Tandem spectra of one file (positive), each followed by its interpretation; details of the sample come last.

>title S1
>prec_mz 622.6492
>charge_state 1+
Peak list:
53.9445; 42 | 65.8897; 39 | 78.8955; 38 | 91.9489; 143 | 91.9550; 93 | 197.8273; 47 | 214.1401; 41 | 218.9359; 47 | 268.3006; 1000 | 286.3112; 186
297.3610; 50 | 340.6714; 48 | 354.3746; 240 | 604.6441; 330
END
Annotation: Ion C41H84NO2+, likely [M+H]+ of C41H83NO2; structure open. Class: Fatty Acyls. (p = 0.96). Observed at 18.3 min. Energy setting: 27.5.
Annotated peaks: 268.3006: C18H38N+; 286.3112: C18H40NO+; 354.3746: C23H48NO+; 604.6441: C41H82NO+ loss of H2O
Structure candidates for C41H83NO2 [M+H]+, most likely first: CCCCCCCCCCCCCCCCCCCCCCC(=O)NC(C)C(O)CCCCCCCCCCCCCCC (in silico) 0.19; not listed 0.81

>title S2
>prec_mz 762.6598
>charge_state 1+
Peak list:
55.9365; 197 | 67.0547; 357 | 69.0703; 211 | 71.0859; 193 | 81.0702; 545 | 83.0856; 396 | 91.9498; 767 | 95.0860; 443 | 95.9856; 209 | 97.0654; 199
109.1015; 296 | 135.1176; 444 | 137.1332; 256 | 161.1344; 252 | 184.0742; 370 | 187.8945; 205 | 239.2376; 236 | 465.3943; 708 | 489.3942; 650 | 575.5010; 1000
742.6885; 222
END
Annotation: Lipid: TG 44:3 (C47H84O6, [M+NH4]+). Observed at 18.4 min. Energy setting: 27.5.
Annotated peaks: 67.0547: C5H7+; 69.0703: C5H9+; 71.0859: C5H11+; 81.0702: C6H9+; 83.0856: C6H11+; 95.0860: C7H11+; 97.0654: C6H9O+; 109.1015: C8H13+; 135.1176: C10H15+; 137.1332: C10H17+; 239.2376: C16H31O+; 465.3943: C29H53O4+; 489.3942: C31H53O4+; 575.5010: C37H67O4+ loss of C10H21NO2

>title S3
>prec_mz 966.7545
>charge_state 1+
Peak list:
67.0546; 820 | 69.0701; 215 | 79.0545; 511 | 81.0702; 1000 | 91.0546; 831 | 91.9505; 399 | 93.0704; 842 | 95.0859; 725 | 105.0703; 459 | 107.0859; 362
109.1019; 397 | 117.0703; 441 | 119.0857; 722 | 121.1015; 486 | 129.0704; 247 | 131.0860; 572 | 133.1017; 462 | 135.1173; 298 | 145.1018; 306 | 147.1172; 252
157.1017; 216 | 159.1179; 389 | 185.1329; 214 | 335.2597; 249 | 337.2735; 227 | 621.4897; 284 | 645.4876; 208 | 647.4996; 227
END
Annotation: Level 3: TG 60:13 | C63H96O6 | [M+NH4]+. Observed at 18.5 min. Energy setting: 27.5.
Annotated peaks: 67.0546: C5H7+; 69.0701: C5H9+; 79.0545: C6H7+; 81.0702: C6H9+; 91.0546: C7H7+; 93.0704: C7H9+; 95.0859: C7H11+; 105.0703: C8H9+; 107.0859: C8H11+; 109.1019: C8H13+; 117.0703: C9H9+; 119.0857: C9H11+; 121.1015: C9H13+; 129.0704: C10H9+; 131.0860: C10H11+; 133.1017: C10H13+; 135.1173: C10H15+; 145.1018: C11H13+; 147.1172: C11H15+; 157.1017: C12H13+; 159.1179: C12H15+; 185.1329: C14H17+; 335.2597: C21H35O3+; 337.2735: C21H37O3+; 621.4897: C41H65O4+; 645.4876: C43H65O4+

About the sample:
Sample origin: Mus musculus
Instrument: Thermo Q Exactive Orbitrap
Material: blood plasma
Medium: control diet
Treatment: dimethyl fumarate
Sample: chromatography: Reversed phase; Thermo Acclaim C30 (150 x 2.1mm,3um); sample source: Plasma; diet: ctrl
Title: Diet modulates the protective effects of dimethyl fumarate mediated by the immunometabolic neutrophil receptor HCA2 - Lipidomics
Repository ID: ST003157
